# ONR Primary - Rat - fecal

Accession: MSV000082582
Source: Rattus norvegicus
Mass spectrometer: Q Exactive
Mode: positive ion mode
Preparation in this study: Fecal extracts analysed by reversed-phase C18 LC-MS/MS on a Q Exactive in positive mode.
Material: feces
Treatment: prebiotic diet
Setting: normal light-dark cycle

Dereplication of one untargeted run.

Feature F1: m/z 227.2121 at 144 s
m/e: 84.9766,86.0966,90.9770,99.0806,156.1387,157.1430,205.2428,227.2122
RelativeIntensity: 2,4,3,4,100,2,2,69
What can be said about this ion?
Ion formula C13H27N2O+; adduct and structure open. (p = 0.99).
Peak formulas, by exact mass: 227.2122: precursor; 156.1387: C9H18NO+ loss of C4H9N; 86.0966: C5H12N+ loss of C8H15NO

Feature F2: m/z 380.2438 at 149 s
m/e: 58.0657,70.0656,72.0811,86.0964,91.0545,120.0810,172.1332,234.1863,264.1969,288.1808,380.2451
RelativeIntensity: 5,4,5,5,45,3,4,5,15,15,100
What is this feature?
Ion formula probably C21H34NO5+. (p = 0.79).
Peak formulas, by exact mass: 380.2451: precursor; 288.1808: C14H26NO5+ loss of C7H8; 264.1969: C16H26NO2+ loss of C5H8O3; 234.1863: C15H24NO+ loss of C6H10O4; 172.1332: C9H18NO2+; 120.0810: C8H10N+; 91.0545: C7H7+; 86.0964: C5H12N+; 72.0811: C4H10N+; 70.0656: C4H8N+; 58.0657: C3H8N+

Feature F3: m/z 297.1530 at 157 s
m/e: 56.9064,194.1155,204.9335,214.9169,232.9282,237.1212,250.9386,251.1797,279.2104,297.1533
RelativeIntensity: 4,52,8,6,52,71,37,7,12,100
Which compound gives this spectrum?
No confident match or formula.

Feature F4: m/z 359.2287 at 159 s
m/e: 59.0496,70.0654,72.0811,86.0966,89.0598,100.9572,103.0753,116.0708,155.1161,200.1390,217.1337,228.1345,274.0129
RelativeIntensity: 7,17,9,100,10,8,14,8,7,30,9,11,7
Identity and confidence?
Likely formula C16H30N4O5 ([M+H]+, ion C16H31N4O5+). (p = 0.92).
Peak formulas, by exact mass: 228.1345: C10H18N3O3+ loss of C6H13NO2; 217.1337: C13H17N2O+ loss of C3H14N2O4; 200.1390: C9H18N3O2+ loss of C7H13NO3; 116.0708: C5H10NO2+; 103.0753: C5H11O2+; 89.0598: C4H9O2+; 86.0966: C5H12N+; 72.0811: C4H10N+; 70.0654: C4H8N+; 59.0496: C3H7O+

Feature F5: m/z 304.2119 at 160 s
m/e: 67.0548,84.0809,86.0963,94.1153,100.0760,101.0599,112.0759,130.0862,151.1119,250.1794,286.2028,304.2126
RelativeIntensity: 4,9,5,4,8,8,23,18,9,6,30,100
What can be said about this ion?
Likely formula C15H29NO5 ([M+H]+, ion C15H30NO5+). (p = 0.97).
Peak formulas, by exact mass: 304.2126: precursor; 286.2028: C15H28NO4+ loss of H2O; 250.1794: C15H24NO2+ loss of 3 H2O; 151.1119: C10H15O+ loss of C5H15NO4; 130.0862: C6H12NO2+ loss of C9H18O3; 112.0759: C6H10NO+ loss of C9H20O4; 101.0599: C5H9O2+; 100.0760: C5H10NO+; 86.0963: C5H12N+; 84.0809: C5H10N+; 67.0548: C5H7+

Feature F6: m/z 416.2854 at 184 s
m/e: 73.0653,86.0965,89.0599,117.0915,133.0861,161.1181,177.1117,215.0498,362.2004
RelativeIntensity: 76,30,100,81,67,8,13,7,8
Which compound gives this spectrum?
Ion formula C18H42NO9+; adduct and structure open. Class: Organooxygen compounds. (p = 1.00).
Peak formulas, by exact mass: 177.1117: C8H17O4+; 161.1181: C8H17O3+; 133.0861: C6H13O3+; 117.0915: C6H13O2+; 89.0599: C4H9O2+; 73.0653: C4H9O+

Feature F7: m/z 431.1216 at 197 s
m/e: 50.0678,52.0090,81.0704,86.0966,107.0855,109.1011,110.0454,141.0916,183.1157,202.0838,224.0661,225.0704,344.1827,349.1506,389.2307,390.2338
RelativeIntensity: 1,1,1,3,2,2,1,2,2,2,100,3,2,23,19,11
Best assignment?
No confident match or formula.

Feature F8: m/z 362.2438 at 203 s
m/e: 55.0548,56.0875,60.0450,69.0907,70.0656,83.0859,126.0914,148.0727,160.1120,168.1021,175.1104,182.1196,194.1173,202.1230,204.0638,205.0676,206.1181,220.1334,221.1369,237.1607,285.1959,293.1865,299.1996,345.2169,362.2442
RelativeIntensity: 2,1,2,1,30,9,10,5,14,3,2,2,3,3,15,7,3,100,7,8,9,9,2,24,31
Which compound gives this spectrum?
Formula only (level 4): C20H31N3O3, [M+H]+.
Peak formulas, by exact mass: 362.2442: precursor; 345.2169: C20H29N2O3+ loss of NH3; 293.1865: C16H25N2O3+ loss of C4H7N; 285.1959: C18H25N2O+ loss of C2H7NO2; 237.1607: C13H21N2O2+ loss of C7H11NO; 220.1334: C13H18NO2+ loss of C7H14N2O; 160.1120: C11H14N+; 148.0727: C4H10N3O3+; 126.0914: C7H12NO+; 83.0859: C6H11+; 70.0656: C4H8N+

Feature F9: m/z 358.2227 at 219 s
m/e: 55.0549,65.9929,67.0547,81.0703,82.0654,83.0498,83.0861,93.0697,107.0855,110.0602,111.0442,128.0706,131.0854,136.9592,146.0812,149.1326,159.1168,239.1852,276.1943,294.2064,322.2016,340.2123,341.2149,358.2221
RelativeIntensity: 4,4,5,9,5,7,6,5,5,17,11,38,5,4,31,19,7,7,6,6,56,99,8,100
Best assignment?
Ion formula probably C18H32NO6+. Another ion of the same compound would help confirm this. (p = 0.73).
Peak formulas, by exact mass: 358.2221: precursor; 340.2123: C18H30NO5+ loss of H2O; 322.2016: C18H28NO4+ loss of 2 H2O; 294.2064: C17H28NO3+ loss of CH2O2 + H2O; 159.1168: C12H15+ loss of C6H17NO6; 149.1326: C11H17+; 146.0812: C6H12NO3+; 131.0854: C10H11+; 128.0706: C6H10NO2+; 111.0442: C6H7O2+; 110.0602: C6H8NO+; 107.0855: C8H11+; 93.0697: C7H9+; 83.0861: C6H11+; 83.0498: C5H7O+; 82.0654: C5H8N+; 81.0703: C6H9+; 67.0547: C5H7+

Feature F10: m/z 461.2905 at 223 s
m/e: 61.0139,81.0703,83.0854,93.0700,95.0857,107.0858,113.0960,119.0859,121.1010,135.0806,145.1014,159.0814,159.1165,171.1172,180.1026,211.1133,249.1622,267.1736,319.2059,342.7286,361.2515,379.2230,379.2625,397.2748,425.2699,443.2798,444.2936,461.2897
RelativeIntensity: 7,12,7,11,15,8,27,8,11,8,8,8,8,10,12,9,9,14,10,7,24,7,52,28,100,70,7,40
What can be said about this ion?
Ion formula C27H41O6+; adduct and structure open. (p = 0.93).
Peak formulas, by exact mass: 461.2897: precursor; 443.2798: C27H39O5+ loss of H2O; 425.2699: C27H37O4+ loss of 2 H2O; 397.2748: C26H37O3+ loss of CH2O2 + H2O; 379.2625: C26H35O2+ loss of CH6O4; 361.2515: C26H33O+ loss of CH8O5; 267.1736: C19H23O+ loss of C8H18O5; 171.1172: C13H15+; 159.1165: C12H15+; 159.0814: C11H11O+; 145.1014: C11H13+; 135.0806: C9H11O+; 121.1010: C9H13+; 119.0859: C9H11+; 113.0960: C7H13O+; 107.0858: C8H11+; 95.0857: C7H11+; 93.0700: C7H9+; 83.0854: C6H11+; 81.0703: C6H9+

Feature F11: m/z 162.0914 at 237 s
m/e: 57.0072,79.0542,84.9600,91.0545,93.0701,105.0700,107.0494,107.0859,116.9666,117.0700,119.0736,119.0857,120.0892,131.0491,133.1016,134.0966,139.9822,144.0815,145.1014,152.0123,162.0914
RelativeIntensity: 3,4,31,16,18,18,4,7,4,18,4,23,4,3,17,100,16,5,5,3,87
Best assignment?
Ion formula C10H12NO+; adduct and structure open. (p = 0.95).
Peak formulas, by exact mass: 162.0914: precursor; 144.0815: C10H10N+ loss of H2O; 134.0966: C9H12N+ loss of CO; 119.0857: C9H11+ loss of HNCO; 117.0700: C9H9+ loss of CH3NO; 107.0859: C8H11+ loss of C2HNO; 107.0494: C7H7O+ loss of C3H5N; 105.0700: C8H9+ loss of C2H3NO; 93.0701: C7H9+ loss of C3H3NO; 91.0545: C7H7+ loss of C3H5NO; 79.0542: C6H7+ loss of C4H5NO

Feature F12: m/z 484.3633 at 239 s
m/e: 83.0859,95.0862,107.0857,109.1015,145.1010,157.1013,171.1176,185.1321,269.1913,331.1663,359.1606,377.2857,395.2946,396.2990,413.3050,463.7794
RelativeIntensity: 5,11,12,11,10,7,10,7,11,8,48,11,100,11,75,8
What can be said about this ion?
Likely formula C27H46O6 ([M+NH4]+, ion C27H50NO6+). Class: Steroids and steroid derivatives. (p = 0.97).
Peak formulas, by exact mass: 413.3050: C27H41O3+ loss of H9NO3; 395.2946: C27H39O2+ loss of H11NO4; 185.1321: C14H17+; 171.1176: C13H15+; 157.1013: C12H13+; 145.1010: C11H13+; 109.1015: C8H13+; 107.0857: C8H11+; 95.0862: C7H11+; 83.0859: C6H11+

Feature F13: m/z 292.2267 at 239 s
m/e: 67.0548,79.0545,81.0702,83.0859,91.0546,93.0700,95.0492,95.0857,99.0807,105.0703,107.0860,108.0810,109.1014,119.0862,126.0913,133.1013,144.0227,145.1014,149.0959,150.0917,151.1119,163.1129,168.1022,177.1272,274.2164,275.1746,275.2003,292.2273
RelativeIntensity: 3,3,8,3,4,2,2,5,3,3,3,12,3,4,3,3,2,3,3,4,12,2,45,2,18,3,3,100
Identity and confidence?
Ion formula C18H30NO2+; adduct and structure open. (p = 0.97).
Peak formulas, by exact mass: 292.2273: precursor; 275.2003: C18H27O2+ loss of NH3; 274.2164: C18H28NO+ loss of H2O; 177.1272: C12H17O+ loss of C6H13NO; 168.1022: C9H14NO2+ loss of C9H16; 163.1129: C11H15O+ loss of C7H15NO; 151.1119: C10H15O+ loss of C8H15NO; 150.0917: C9H12NO+ loss of C9H18O; 149.0959: C10H13O+ loss of C8H17NO; 145.1014: C11H13+ loss of C7H17NO2; 133.1013: C10H13+ loss of C8H17NO2; 126.0913: C7H12NO+ loss of C11H18O; 119.0862: C9H11+ loss of C9H19NO2; 109.1014: C8H13+ loss of C10H17NO2; 108.0810: C7H10N+ loss of C11H20O2; 107.0860: C8H11+ loss of C10H19NO2; 105.0703: C8H9+ loss of C10H21NO2; 99.0807: C6H11O+ loss of C12H19NO; 95.0857: C7H11+ loss of C11H19NO2; 95.0492: C6H7O+ loss of C12H23NO; 93.0700: C7H9+ loss of C11H21NO2; 91.0546: C7H7+; 83.0859: C6H11+; 81.0702: C6H9+; 79.0545: C6H7+; 67.0548: C5H7+

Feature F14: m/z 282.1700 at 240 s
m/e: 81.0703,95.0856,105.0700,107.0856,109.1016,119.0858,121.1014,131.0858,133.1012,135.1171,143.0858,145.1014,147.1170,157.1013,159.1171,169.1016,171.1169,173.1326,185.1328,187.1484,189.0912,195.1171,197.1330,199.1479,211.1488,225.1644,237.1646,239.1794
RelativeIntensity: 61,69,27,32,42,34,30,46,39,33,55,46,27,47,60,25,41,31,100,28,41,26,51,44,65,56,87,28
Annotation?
Likely formula C15H20O4 ([M+NH4]+, ion C15H24NO4+). (p = 0.99).
Peak formulas, by exact mass: 189.0912: C12H13O2+ loss of C3H11NO2; 187.1484: C14H19+ loss of CH5NO4; 185.1328: C14H17+ loss of CH7NO4; 173.1326: C13H17+ loss of C2H7NO4; 171.1169: C13H15+ loss of C2H9NO4; 169.1016: C13H13+ loss of C2H11NO4; 159.1171: C12H15+ loss of C3H9NO4; 157.1013: C12H13+ loss of C3H11NO4; 147.1170: C11H15+ loss of C4H9NO4; 145.1014: C11H13+ loss of C4H11NO4; 143.0858: C11H11+ loss of C4H13NO4; 135.1171: C10H15+ loss of C5H9NO4; 133.1012: C10H13+ loss of C5H11NO4; 131.0858: C10H11+ loss of C5H13NO4; 121.1014: C9H13+ loss of C6H11NO4; 119.0858: C9H11+ loss of C6H13NO4; 109.1016: C8H13+ loss of C7H11NO4; 107.0856: C8H11+ loss of C7H13NO4; 105.0700: C8H9+ loss of C7H15NO4; 95.0856: C7H11+ loss of C8H13NO4; 81.0703: C6H9+

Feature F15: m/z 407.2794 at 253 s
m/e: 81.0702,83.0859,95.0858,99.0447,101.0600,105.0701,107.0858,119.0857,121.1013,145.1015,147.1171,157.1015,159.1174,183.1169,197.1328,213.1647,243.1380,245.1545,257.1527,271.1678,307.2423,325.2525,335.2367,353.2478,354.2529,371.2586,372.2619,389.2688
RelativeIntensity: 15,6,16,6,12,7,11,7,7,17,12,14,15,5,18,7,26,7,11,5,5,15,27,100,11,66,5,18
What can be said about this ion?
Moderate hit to 3-alpha-7-beta-12-keto, CC(CCC(=O)O)C1CCC2C3C(O)CC4CC(O)CCC4(C)C3CC(=O)C12C; C24H38O5 as [M+H]+. The formula is firmer than the structure. (Lipids and lipid-like molecules / Steroids and steroid derivatives).
Peak formulas, by exact mass: 389.2688: C24H37O4+ loss of H2O; 371.2586: C24H35O3+ loss of 2 H2O; 353.2478: C24H33O2+ loss of 3 H2O; 335.2367: C24H31O+ loss of H8O4; 325.2525: C23H33O+ loss of CH6O4; 307.2423: C23H31+ loss of CH8O5; 245.1545: C16H21O2+ loss of C8H18O3; 213.1647: C16H21+ loss of C8H18O5; 197.1328: C15H17+; 183.1169: C14H15+; 159.1174: C12H15+; 157.1015: C12H13+; 147.1171: C11H15+; 145.1015: C11H13+; 121.1013: C9H13+; 119.0857: C9H11+; 107.0858: C8H11+; 105.0701: C8H9+; 95.0858: C7H11+; 81.0702: C6H9+

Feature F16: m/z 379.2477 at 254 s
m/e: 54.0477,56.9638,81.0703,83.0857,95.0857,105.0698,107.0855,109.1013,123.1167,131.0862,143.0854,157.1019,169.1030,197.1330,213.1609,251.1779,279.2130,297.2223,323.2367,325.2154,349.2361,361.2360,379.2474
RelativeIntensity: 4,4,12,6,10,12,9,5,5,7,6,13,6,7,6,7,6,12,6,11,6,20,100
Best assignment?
Ion formula C22H35O5+; adduct and structure open. Class: Steroids and steroid derivatives. (p = 0.95).
Peak formulas, by exact mass: 379.2474: precursor; 361.2360: C22H33O4+ loss of H2O; 349.2361: C21H33O4+ loss of CH2O; 325.2154: C22H29O2+ loss of 3 H2O; 297.2223: C21H29O+ loss of CH6O4; 197.1330: C15H17+ loss of C7H18O5; 157.1019: C12H13+; 143.0854: C11H11+; 131.0862: C10H11+; 123.1167: C9H15+; 109.1013: C8H13+; 107.0855: C8H11+; 105.0698: C8H9+; 95.0857: C7H11+; 83.0857: C6H11+; 81.0703: C6H9+

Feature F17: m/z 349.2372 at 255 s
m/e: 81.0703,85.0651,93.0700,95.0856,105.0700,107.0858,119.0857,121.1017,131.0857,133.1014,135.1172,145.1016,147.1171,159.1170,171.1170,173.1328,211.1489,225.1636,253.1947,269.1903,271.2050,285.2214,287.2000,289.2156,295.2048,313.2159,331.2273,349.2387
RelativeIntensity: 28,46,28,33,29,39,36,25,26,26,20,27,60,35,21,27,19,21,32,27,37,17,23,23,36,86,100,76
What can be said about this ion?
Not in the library, but it fragments like Alfaxalone (CC(=O)C1CCC2C3CCC4CC(O)CCC4(C)C3C(=O)CC12C) offset by +15.9949 = +O. That gives C21H32O4 ([M+H]+). The scaffold is a hypothesis.
Peak formulas, by exact mass: 349.2387: precursor; 331.2273: C21H31O3+ loss of H2O; 313.2159: C21H29O2+ loss of 2 H2O; 295.2048: C21H27O+ loss of 3 H2O; 289.2156: C19H29O2+ loss of C2H4O2; 271.2050: C19H27O+ loss of C2H6O3; 173.1328: C13H17+ loss of C8H16O4; 171.1170: C13H15+ loss of C8H18O4; 159.1170: C12H15+ loss of C9H18O4; 147.1171: C11H15+; 145.1016: C11H13+; 135.1172: C10H15+; 133.1014: C10H13+; 131.0857: C10H11+; 121.1017: C9H13+; 119.0857: C9H11+; 107.0858: C8H11+; 105.0700: C8H9+; 95.0856: C7H11+; 93.0700: C7H9+; 85.0651: C5H9O+; 81.0703: C6H9+

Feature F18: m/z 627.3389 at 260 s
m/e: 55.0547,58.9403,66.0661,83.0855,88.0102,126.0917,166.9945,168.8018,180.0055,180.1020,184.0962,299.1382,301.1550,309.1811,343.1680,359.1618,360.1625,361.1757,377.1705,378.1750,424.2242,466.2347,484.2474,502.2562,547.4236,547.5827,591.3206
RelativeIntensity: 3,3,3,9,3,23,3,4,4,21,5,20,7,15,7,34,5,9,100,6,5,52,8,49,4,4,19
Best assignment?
Likely formula C33H46N4O8 ([M+H]+, ion C33H47N4O8+). Class: Tetrapyrroles and derivatives. (p = 0.90).
Peak formulas, by exact mass: 591.3206: C33H43N4O6+ loss of 2 H2O; 502.2562: C26H36N3O7+ loss of C7H11NO; 484.2474: C31H34NO4+ loss of C2H13N3O4; 466.2347: C26H32N3O5+ loss of C7H15NO3; 424.2242: C24H30N3O4+; 377.1705: C19H25N2O6+; 361.1757: C19H25N2O5+; 359.1618: C19H23N2O5+; 309.1811: C16H25N2O4+; 301.1550: C17H21N2O3+; 299.1382: C17H19N2O3+; 184.0962: C9H14NO3+; 180.1020: C10H14NO2+; 126.0917: C7H12NO+; 83.0855: C6H11+

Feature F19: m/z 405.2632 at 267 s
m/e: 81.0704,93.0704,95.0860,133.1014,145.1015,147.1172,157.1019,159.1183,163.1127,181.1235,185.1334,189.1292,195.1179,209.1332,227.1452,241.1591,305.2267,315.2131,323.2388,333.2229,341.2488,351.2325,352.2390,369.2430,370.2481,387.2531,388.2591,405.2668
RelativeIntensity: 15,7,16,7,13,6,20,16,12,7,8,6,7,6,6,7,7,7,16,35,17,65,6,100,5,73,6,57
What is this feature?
Tentative: 3a-7,12-diketo-cholanic-acid (C24H36O5, [M+H]+), CC(CCC(=O)O)C1CCC2C3C(=O)CC4CC(O)CCC4(C)C3CC(=O)C12C, or a close isomer. (Steroids and steroid derivatives).
Peak formulas, by exact mass: 405.2668: precursor; 387.2531: C24H35O4+ loss of H2O; 369.2430: C24H33O3+ loss of 2 H2O; 351.2325: C24H31O2+ loss of 3 H2O; 341.2488: C23H33O2+ loss of CH2O2 + H2O; 333.2229: C24H29O+ loss of H8O4; 323.2388: C23H31O+ loss of CH6O4; 305.2267: C23H29+ loss of CH8O5; 209.1332: C16H17+ loss of C8H20O5; 195.1179: C15H15+; 185.1334: C14H17+; 163.1127: C11H15O+; 157.1019: C12H13+; 147.1172: C11H15+; 145.1015: C11H13+; 133.1014: C10H13+; 95.0860: C7H11+; 93.0704: C7H9+

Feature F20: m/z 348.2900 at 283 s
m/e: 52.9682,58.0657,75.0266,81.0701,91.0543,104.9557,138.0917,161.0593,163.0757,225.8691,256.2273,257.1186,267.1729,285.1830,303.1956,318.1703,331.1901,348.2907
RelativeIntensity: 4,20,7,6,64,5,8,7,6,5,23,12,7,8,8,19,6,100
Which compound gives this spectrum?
Likely formula C22H38NO2 ([M]+, ion C22H38NO2+). (p = 0.92).
Peak formulas, by exact mass: 348.2907: precursor; 256.2273: C15H30NO2+ loss of C7H8; 163.0757: C10H11O2+ loss of C12H27N; 161.0593: C10H9O2+ loss of C12H29N; 138.0917: C8H12NO+; 91.0543: C7H7+; 81.0701: C6H9+; 58.0657: C3H8N+
Chance of each structure for C22H38NO2 [M]+: C[N+](C)(CCCCCCCCCCCCC(=O)O)Cc1ccccc1 (in silico), p=0.20; Benzyl-(1-methoxycarbonyl-undecyl)-dimethyl-ammonium, CCCCCCCCCCC(C(=O)OC)[N+](C)(C)Cc1ccccc1, p=0.07; something else, p=0.73

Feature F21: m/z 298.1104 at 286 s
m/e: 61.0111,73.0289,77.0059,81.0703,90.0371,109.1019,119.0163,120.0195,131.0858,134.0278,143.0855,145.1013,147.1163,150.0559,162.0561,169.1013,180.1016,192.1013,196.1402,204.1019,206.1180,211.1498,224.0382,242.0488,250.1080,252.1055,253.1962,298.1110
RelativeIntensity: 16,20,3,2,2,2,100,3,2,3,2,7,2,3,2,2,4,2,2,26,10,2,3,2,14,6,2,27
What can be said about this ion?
Ion C14H20NO4S+; neutral C14H19NO4S, RDBE 6; structure open.
Peak formulas, by exact mass: 298.1110: precursor; 252.1055: C13H18NO2S+ loss of CH2O2; 250.1080: C13H16NO4+ loss of CH4S; 206.1180: C12H16NO2+ loss of C2H4O2S; 204.1019: C12H14NO2+ loss of C2H6O2S; 145.1013: C11H13+ loss of C3H7NO4S; 119.0163: C4H7O2S+ loss of C10H13NO2; 73.0289: C3H5O2+; 61.0111: C2H5S+

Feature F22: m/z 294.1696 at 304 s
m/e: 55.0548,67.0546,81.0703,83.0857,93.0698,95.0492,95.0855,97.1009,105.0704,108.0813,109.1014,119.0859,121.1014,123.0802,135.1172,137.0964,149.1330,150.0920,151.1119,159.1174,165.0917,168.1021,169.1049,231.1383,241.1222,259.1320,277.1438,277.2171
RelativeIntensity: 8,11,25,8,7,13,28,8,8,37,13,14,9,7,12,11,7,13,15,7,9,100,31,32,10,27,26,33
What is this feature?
Ion formula C16H24NO4+; adduct and structure open. (p = 1.00).
Peak formulas, by exact mass: 277.1438: C16H21O4+ loss of NH3; 259.1320: C16H19O3+ loss of H2O + NH3; 241.1222: C16H17O2+ loss of 2 H2O + NH3; 231.1383: C15H19O2+ loss of CH5NO2; 168.1021: C9H14NO2+ loss of C7H10O2; 165.0917: C10H13O2+ loss of C6H11NO2; 159.1174: C12H15+ loss of C4H9NO4; 151.1119: C10H15O+ loss of C6H9NO3; 150.0920: C9H12NO+ loss of C7H12O3; 149.1330: C11H17+ loss of C5H7NO4; 137.0964: C9H13O+ loss of C7H11NO3; 135.1172: C10H15+ loss of C6H9NO4; 123.0802: C8H11O+ loss of C8H13NO3; 121.1014: C9H13+ loss of C7H11NO4; 119.0859: C9H11+ loss of C7H13NO4; 109.1014: C8H13+ loss of C8H11NO4; 105.0704: C8H9+ loss of C8H15NO4; 97.1009: C7H13+ loss of C9H11NO4; 95.0855: C7H11+ loss of C9H13NO4; 95.0492: C6H7O+ loss of C10H17NO3; 93.0698: C7H9+; 83.0857: C6H11+; 81.0703: C6H9+; 67.0546: C5H7+; 55.0548: C4H7+
